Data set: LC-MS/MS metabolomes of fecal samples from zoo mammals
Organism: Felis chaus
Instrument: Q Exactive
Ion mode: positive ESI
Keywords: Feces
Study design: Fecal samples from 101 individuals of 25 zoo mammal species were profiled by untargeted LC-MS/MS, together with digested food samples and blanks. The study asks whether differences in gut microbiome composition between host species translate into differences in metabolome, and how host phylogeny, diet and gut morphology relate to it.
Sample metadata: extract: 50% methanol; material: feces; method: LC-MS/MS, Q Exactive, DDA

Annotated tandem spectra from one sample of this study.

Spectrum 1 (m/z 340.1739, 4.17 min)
WEAK, 0-10% at m/z 340.1752 [C17H26NO6+ (precursor)], 212.1280 [C11H18NO3+], 191.0552, 213.1358.
MEDIUM, 10-50% at m/z 83.0855 [C6H11+], 55.0546 [C4H7+].
STRONG, 50-100% at m/z 126.0914.
Interpretation: Formula only (level 4): ion C17H26NO6+; adduct uncertain.

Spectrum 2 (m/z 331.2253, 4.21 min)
MEDIUM, 10-50% at m/z 295.2053 [C21H27O+ loss of 2 H2O], 277.1947 [C21H25+ loss of 3 H2O], 149.1324 [C11H17+], 253.1945 [C19H25+ loss of C2H6O3], 126.0914, 147.1167 [C11H15+], 83.0857 [C6H11+], 267.2080, 95.0855 [C7H11+], 121.1011 [C9H13+], 173.1324 [C13H17+], 133.1011 [C10H13+], 159.1166 [C12H15+], 131.0854 [C10H11+], 107.0853 [C8H11+], 157.1010 [C12H13+], 251.1782, 143.0855 [C11H11+], 81.0699 [C6H9+], 165.0903 [C10H13O2+], 119.0856 [C9H11+], 171.1161 [C13H15+], 145.1013 [C11H13+], 185.1320 [C14H17+], 105.0698 [C8H9+], 265.1945 [C20H25+ loss of CH6O3].
STRONG, 50-100% at m/z 313.2157 [C21H29O2+ loss of H2O], 135.1167 [C10H15+].
Interpretation: Composition C21H31O3+; not identified further. (p = 1.00)

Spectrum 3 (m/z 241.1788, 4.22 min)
MEDIUM, 10-50% at m/z 93.0699 [C7H9+], 107.0856 [C8H11+], 187.1481 [C14H19+ loss of 3 H2O], 167.1065 [C10H15O2+ loss of C4H10O], 135.1167 [C10H15+], 109.1012 [C8H13+], 69.0700 [C5H9+], 55.0546 [C4H7+], 97.1012 [C7H13+], 67.0543 [C5H7+], 113.0596 [C6H9O2+], 223.1686 [C14H23O2+ loss of H2O], 149.0960, 163.1482 [C12H19+ loss of C2H6O3], 111.0439 [C6H7O2+], 131.0854 [C10H11+], 101.0597 [C5H9O2+], 139.0754 [C8H11O2+], 119.0858 [C9H11+], 83.0855 [C6H11+], 145.1012 [C11H13+ loss of C3H12O3], 133.1012, 125.0961 [C8H13O+].
STRONG, 50-100% at m/z 177.1638 [C13H21+ loss of CH2O2 + H2O], 121.1012 [C9H13+], 95.0855 [C7H11+], 205.1588 [C14H21O+ loss of 2 H2O], 81.0699 [C6H9+].
Interpretation: Composition C14H25O3+; not identified further. (p = 0.99)

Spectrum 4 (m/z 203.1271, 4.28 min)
WEAK, 0-10% at m/z 148.0571, 192.1164, 133.0347, 81.0700 [C6H9+], 131.0854 [C10H11+ loss of H8O4], 189.0433, 139.9685, 185.1329, 198.0441, 79.0542 [C6H7+], 203.1277 [C10H19O4+ (precursor)], 194.0488.
MEDIUM, 10-50% at m/z 139.1118 [C9H15O+ loss of CH2O2 + H2O], 121.1013 [C9H13+ loss of CH6O4], 121.9579, 162.0306, 181.0286, 130.0461, 145.0078, 105.0698 [C8H9+ loss of C2H10O4], 57.0702 [C4H9+], 93.0700 [C7H9+], 139.0516.
STRONG, 50-100% at m/z 107.0855 [C8H11+ loss of C2H8O4], 149.0961 [C10H13O+ loss of 3 H2O], 167.1067 [C10H15O2+ loss of 2 H2O], 161.0296, 163.0179.
Interpretation: C10H19O4+; most likely C10H18O4 as [M+H]+. No structure assigned. (p = 0.91)

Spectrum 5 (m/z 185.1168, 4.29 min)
WEAK, 0-10% at m/z 123.0804 [C8H11O+ loss of C2H6O2], 130.0463, 167.1068 [C10H15O2+ loss of H2O], 60.9580, 115.0867, 105.0700 [C8H9+ loss of C2H8O3], 161.9293, 131.0854 [C10H11+ loss of 3 H2O], 83.0856 [C6H11+], 121.0407, 55.0546 [C4H7+], 149.0124, 126.0915, 132.0493.
MEDIUM, 10-50% at m/z 121.1012 [C9H13+ loss of CH2O2 + H2O], 149.0961 [C10H13O+ loss of 2 H2O], 93.0698 [C7H9+ loss of C3H8O3], 84.9597, 79.0543 [C6H7+], 139.1116 [C9H15O+ loss of CH2O2], 143.9193, 69.0701 [C5H9+], 163.0179, 185.1159 [C10H17O3+ (precursor)], 95.0857 [C7H11+ loss of C3H6O3], 81.0699 [C6H9+], 97.1012 [C7H13+ loss of C3H4O3].
STRONG, 50-100% at m/z 107.0855 [C8H11+ loss of C2H6O3].
Interpretation: Composition C10H17O3+; not identified further. (p = 1.00)

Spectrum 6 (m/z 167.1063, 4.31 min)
WEAK, 0-10% at m/z 125.9536, 57.0338 [C3H5O+], 75.0441 [C3H7O2+ loss of C7H8], 131.0854 [C10H11+ loss of 2 H2O], 144.0818, 102.0219, 102.9703, 95.0855, 125.0959.
MEDIUM, 10-50% at m/z 149.0961 [C10H13O+ loss of H2O], 167.1066 [C10H15O2+ (precursor)], 84.9597, 121.1012 [C9H13+ loss of CH2O2], 93.0698 [C7H9+ loss of C3H6O2], 139.1116 [C9H15O+ loss of CO], 123.0804 [C8H11O+ loss of C2H4O], 139.0752 [C8H11O2+ loss of C2H4], 79.0542 [C6H7+ loss of C4H8O2], 105.0699 [C8H9+ loss of C2H6O2].
STRONG, 50-100% at m/z 107.0855 [C8H11+ loss of C2H4O2].
Interpretation: Composition C10H15O2+; not identified further. (p = 1.00) May be an in-source fragment of 4.

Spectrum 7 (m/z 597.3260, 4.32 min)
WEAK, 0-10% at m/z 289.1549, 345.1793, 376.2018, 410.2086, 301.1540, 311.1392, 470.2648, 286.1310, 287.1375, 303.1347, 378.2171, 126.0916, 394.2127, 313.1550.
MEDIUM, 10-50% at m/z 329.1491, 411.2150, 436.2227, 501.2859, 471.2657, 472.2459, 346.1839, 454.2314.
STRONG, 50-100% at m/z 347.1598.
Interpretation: No confident match or formula.

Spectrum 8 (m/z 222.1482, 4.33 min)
WEAK, 0-10% at m/z 157.9347, 109.1012, 95.0854, 161.1323, 222.1481 [C13H20NO2+ (precursor)], 175.1482, 85.0648 [C5H9O+], 57.0702 [C4H9+], 107.0856, 119.0856, 203.1429.
MEDIUM, 10-50% at m/z 138.0913 [C8H12NO+ loss of C5H8O], 139.9239.
STRONG, 50-100% at m/z 121.0648 [C8H9O+].
Interpretation: Tentative: C5:0 Tyramine (C13H19NO2, [M+H]+), CCCCC(=O)NCCc1ccc(O)cc1, or a close isomer.

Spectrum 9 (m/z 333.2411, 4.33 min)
WEAK, 0-10% at m/z 255.2104 [C19H27+ loss of C2H6O3].
MEDIUM, 10-50% at m/z 315.2312 [C21H31O2+ loss of H2O], 85.0648 [C5H9O+], 121.1012 [C9H13+], 203.1429 [C14H19O+], 333.2440 [C21H33O3+ (precursor)], 171.1169 [C13H15+], 197.1320, 159.1169 [C12H15+], 151.1116 [C10H15O+], 147.1166 [C11H15+], 95.0855 [C7H11+], 241.1586, 253.1945 [C19H25+ loss of C2H8O3], 107.0855 [C8H11+], 135.1163 [C10H15+], 145.1010 [C11H13+], 177.1275 [C12H17O+], 229.1590 [C16H21O+], 201.1275 [C14H17O+], 187.1117 [C13H15O+], 133.1015 [C10H13+], 185.1323 [C14H17+].
STRONG, 50-100% at m/z 297.2210 [C21H29O+ loss of 2 H2O], 215.1430 [C15H19O+], 279.2104 [C21H27+ loss of 3 H2O], 189.1273 [C13H17O+], 223.1478.
Interpretation: Composition C21H33O3+; not identified further. Class: Steroids and steroid derivatives. (p = 1.00)

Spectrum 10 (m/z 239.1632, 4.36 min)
MEDIUM, 10-50% at m/z 179.1432 [C12H19O+ loss of C2H4O2], 69.0700 [C5H9+], 119.0854 [C9H11+], 81.0698 [C6H9+], 109.1013 [C8H13+], 113.0595 [C6H9O2+], 217.0490, 107.0854 [C8H11+], 155.0701, 133.1013 [C10H13+], 125.0599 [C7H9O2+], 97.0650 [C6H9O+], 93.0700 [C7H9+], 123.0803 [C8H11O+], 137.0963 [C9H13O+], 203.1433 [C14H19O+ loss of 2 H2O], 105.0698 [C8H9+], 121.1016 [C9H13+], 67.0546 [C5H7+], 197.1535, 71.0491 [C4H7O+], 55.0546.
STRONG, 50-100% at m/z 193.1586 [C13H21O+ loss of CH2O2], 221.1529 [C14H21O2+ loss of H2O], 239.1629 [C14H23O3+ (precursor)], 95.0854 [C7H11+], 161.1326 [C12H17+ loss of C2H6O3], 175.1482 [C13H19+ loss of CH2O2 + H2O].
Interpretation: Level 3: related to the [M+H-H2O]+ ion of 5-hydroxyculmorin, CC1(C)C(O)CCC2(C)C3C(O)CC2(C)C(O)C31, with +O -CH2 (+1.9793 Da). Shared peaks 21, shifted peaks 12. That gives C14H23O3+. The formula is firmer than the structure.

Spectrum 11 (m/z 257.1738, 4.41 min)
WEAK, 0-10% at m/z 71.0856 [C5H11+], 95.0855 [C7H11+], 197.1536 [C12H21O2+ loss of C2H4O2], 155.1067 [C9H15O2+], 119.0855 [C9H11+], 109.1011 [C8H13+], 137.0961 [C9H13O+], 123.0805 [C8H11O+], 179.1427 [C12H19O+ loss of C2H6O3], 203.1433 [C14H19O+ loss of 3 H2O], 133.1012 [C10H13+], 67.0544, 151.0754, 105.0700, 115.1120.
MEDIUM, 10-50% at m/z 221.1535 [C14H21O2+ loss of 2 H2O], 97.0648 [C6H9O+], 113.0597 [C6H9O2+], 125.0597 [C7H9O2+], 99.0804 [C6H11O+], 239.1641 [C14H23O3+ loss of H2O], 175.1481 [C13H19+ loss of CH6O4], 127.1118 [C8H15O+], 161.1324 [C12H17+ loss of C2H8O4], 79.0542 [C6H7+].
STRONG, 50-100% at m/z 193.1587 [C13H21O+ loss of CH2O2 + H2O].
Interpretation: Composition C14H25O4+; not identified further. (p = 1.00)

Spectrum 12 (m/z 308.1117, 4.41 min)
WEAK, 0-10% at m/z 101.0236 [C4H5O3+], 272.0899, 174.0912 [C11H12NO+], 150.0913 [C9H12NO+].
MEDIUM, 10-50% at m/z 290.1020 [C15H16NO5+ loss of H2O], 308.1126 [C15H18NO6+ (precursor)], 180.1020 [C10H14NO2+], 162.0912 [C10H12NO+], 206.0810 [C11H12NO3+], 228.1017 [C14H14NO2+ loss of CH4O4].
STRONG, 50-100% at m/z 216.1018 [C13H14NO2+ loss of C2H4O4], 262.1072 [C14H16NO4+ loss of CH2O2], 244.0969 [C14H14NO3+ loss of CH2O2 + H2O].
Interpretation: Composition C15H18NO6+; not identified further. (p = 0.98)

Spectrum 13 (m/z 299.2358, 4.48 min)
WEAK, 0-10% at m/z 81.0698 [C6H9+], 189.1272 [C13H17O+], 95.0854 [C7H11+], 133.1011 [C10H13+], 121.1012 [C9H13+], 109.1012 [C8H13+], 131.0855 [C10H11+], 149.1324 [C11H17+], 211.1478 [C16H19+ loss of C5H12O], 119.0855 [C9H11+], 213.1635 [C16H21+ loss of C5H10O], 85.0649 [C5H9O+], 201.1637 [C15H21+ loss of C6H10O].
MEDIUM, 10-50% at m/z 187.1480 [C14H19+], 107.0855 [C8H11+], 159.1167 [C12H15+], 171.1168 [C13H15+], 199.1479 [C15H19+], 147.1168 [C11H15+], 161.1324 [C12H17+], 185.1324 [C14H17+], 175.1481 [C13H19+], 145.1011 [C11H13+], 135.1168 [C10H15+], 225.1636 [C17H21+ loss of C4H10O].
STRONG, 50-100% at m/z 299.2365 [C21H31O+ (precursor)], 281.2260 [C21H29+ loss of H2O], 173.1325 [C13H17+].
Interpretation: Composition C21H31O+; not identified further. Class: Steroids and steroid derivatives. (p = 1.00)

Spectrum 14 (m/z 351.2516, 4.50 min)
MEDIUM, 10-50% at m/z 147.1168 [C11H15+], 279.2105 [C21H27+ loss of H8O4], 269.0469, 275.1751, 133.1012 [C10H13+], 121.1012 [C9H13+], 159.1169 [C12H15+], 287.0572, 107.0855 [C8H11+], 145.1011 [C11H13+], 135.1167 [C10H15+], 151.1119 [C10H15O+], 109.1012 [C8H13+], 241.0521, 333.2442, 81.0699 [C6H9+], 331.1319, 95.0855 [C7H11+], 291.1704, 149.1324 [C11H17+], 209.1326, 93.0699 [C7H9+], 249.1077, 119.0856 [C9H11+], 171.1171 [C13H15+].
STRONG, 50-100% at m/z 297.2209 [C21H29O+ loss of 3 H2O], 315.2319 [C21H31O2+ loss of 2 H2O], 150.0914.
Interpretation: C21H35O4+; most likely C21H34O4 as [M+H]+. No structure assigned. Class: Steroids and steroid derivatives. (p = 0.91).
Ranked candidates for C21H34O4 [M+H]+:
  3alpha,20alpha,21-Trihydroxy-5beta-pregnane-11-one, CC12CC(=O)C3C(CCC4CC(O)CCC43C)C1CCC2C(O)CO, p=0.30
  Pregnanetriolone, CC(O)C1(O)CCC2C3CCC4CC(O)CCC4(C)C3C(=O)CC21C, p=0.07
  other, p=0.63

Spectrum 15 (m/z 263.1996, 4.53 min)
WEAK, 0-10% at m/z 97.0647 [C6H9O+], 83.0855 [C6H11+], 179.1066 [C11H15O2+ loss of C6H12].
MEDIUM, 10-50% at m/z 203.1793 [C15H23+ loss of C2H4O2], 135.1168 [C10H15+], 93.0700 [C7H9+], 107.0856 [C8H11+], 263.2007 [C17H27O2+ (precursor)], 121.1011 [C9H13+], 139.0754 [C8H11O2+], 123.1168 [C9H15+], 147.1171 [C11H15+], 179.0154, 133.1011 [C10H13+], 119.0857 [C9H11+], 149.1325 [C11H17+], 69.0699 [C5H9+], 193.1225 [C12H17O2+ loss of C5H10], 167.1066 [C10H15O2+ loss of C7H12], 207.1385 [C13H19O2+ loss of C4H8], 161.1322 [C12H17+], 245.1895 [C17H25O+ loss of H2O], 105.0699 [C8H9+], 153.0912 [C9H13O2+].
STRONG, 50-100% at m/z 137.1325 [C10H17+], 95.0855 [C7H11+], 109.1012 [C8H13+], 81.0699 [C6H9+].
Interpretation: Composition C17H27O2+; not identified further. (p = 1.00)

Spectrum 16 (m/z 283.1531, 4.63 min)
WEAK, 0-10% at m/z 163.1481 [C12H19+], 167.0702 [C9H11O3+], 151.0752 [C9H11O2+], 153.0546 [C8H9O3+], 155.0702 [C8H11O3+], 219.1379.
MEDIUM, 10-50% at m/z 265.1431 [C15H21O4+ loss of H2O], 191.1430 [C13H19O+ loss of C2H4O4].
STRONG, 50-100% at m/z 237.1483 [C14H21O3+ loss of CH2O2].
Interpretation: C15H23O5+; most likely C15H22O5 as [M+H]+. No structure assigned. (p = 0.92)

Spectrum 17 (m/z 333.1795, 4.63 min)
WEAK, 0-10% at m/z 260.1518, 245.1280.
MEDIUM, 10-50% at m/z 301.1542 [C17H21N2O3+ loss of CH4O], 333.1801 [C18H25N2O4+ (precursor)], 302.1620 [C17H22N2O3+•].
STRONG, 50-100% at m/z 257.1645 [C16H21N2O+ loss of C2H4O3].
Interpretation: C18H25N2O4+; most likely C18H24N2O4 as [M+H]+. No structure assigned. (p = 0.97)

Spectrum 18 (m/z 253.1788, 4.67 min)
MEDIUM, 10-50% at m/z 107.0855 [C8H11+], 161.1325 [C12H17+ loss of C3H8O3], 113.0597 [C6H9O2+], 159.1168 [C12H15+ loss of C3H10O3], 189.1634 [C14H21+ loss of CH2O2 + H2O], 133.1012 [C10H13+], 109.0648 [C7H9O+], 123.0804 [C8H11O+], 95.0855 [C7H11+], 109.1012 [C8H13+], 235.1689 [C15H23O2+ loss of H2O], 137.0960 [C9H13O+], 175.1482 [C13H19+ loss of C2H6O3], 147.1168 [C11H15+], 125.0960 [C8H13O+], 217.1584 [C15H21O+ loss of 2 H2O], 81.0698 [C6H9+], 69.0700 [C5H9+], 83.0854 [C6H11+], 111.0805 [C7H11O+], 69.0336 [C4H5O+], 199.1484 [C15H19+ loss of 3 H2O], 167.0707 [C9H11O3+ loss of C6H14].
STRONG, 50-100% at m/z 121.1011 [C9H13+], 119.0856 [C9H11+], 177.1273 [C12H17O+ loss of C3H8O2], 149.1325 [C11H17+], 193.1586 [C13H21O+ loss of C2H4O2].
Interpretation: C15H25O3+; most likely C15H24O3 as [M+H]+. No structure assigned. (p = 0.83)

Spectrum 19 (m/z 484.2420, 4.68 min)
WEAK, 0-10% at m/z 166.0862 [C9H12NO2+], 194.0809 [C10H12NO3+], 152.0704.
MEDIUM, 10-50% at m/z 331.1646 [C18H23N2O4+], 180.1019 [C10H14NO2+].
STRONG, 50-100% at m/z 359.1596 [C19H23N2O5+].
Interpretation: C26H34N3O6+; most likely C26H33N3O6 as [M+H]+. No structure assigned. Class: Tetrapyrroles and derivatives. (p = 0.93)

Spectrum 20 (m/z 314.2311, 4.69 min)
WEAK, 0-10% at m/z 60.0810 [C3H10N+], 87.0441 [C4H7O2+].
MEDIUM, 10-50% at m/z 153.1273 [C10H17O+], 255.1588 [C14H23O4+ loss of C3H9N], 171.1379 [C10H19O2+], 314.2320 [C17H32NO4+ (precursor)].
STRONG, 50-100% at m/z 85.0284 [C4H5O2+].
Interpretation: Lipid: CAR 10:1 (C17H31NO4, [M+H]+).

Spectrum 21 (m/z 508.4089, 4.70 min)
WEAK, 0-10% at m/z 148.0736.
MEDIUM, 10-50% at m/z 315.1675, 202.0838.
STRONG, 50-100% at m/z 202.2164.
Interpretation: No annotation.

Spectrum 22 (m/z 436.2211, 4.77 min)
WEAK, 0-10% at m/z 83.0856 [C6H11+], 239.1171 [C15H15N2O+], 283.1441 [C17H19N2O2+], 265.1333, 130.0653.
MEDIUM, 10-50% at m/z 293.1284 [C18H17N2O2+], 180.1019 [C10H14NO2+], 376.2010 [C23H26N3O2+ loss of C2H4O2], 126.0915 [C7H12NO+].
STRONG, 50-100% at m/z 251.1178 [C16H15N2O+], 311.1386 [C18H19N2O3+].
Interpretation: Ion C25H30N3O4+; neutral C25H29N3O4, RDBE 13; structure open.
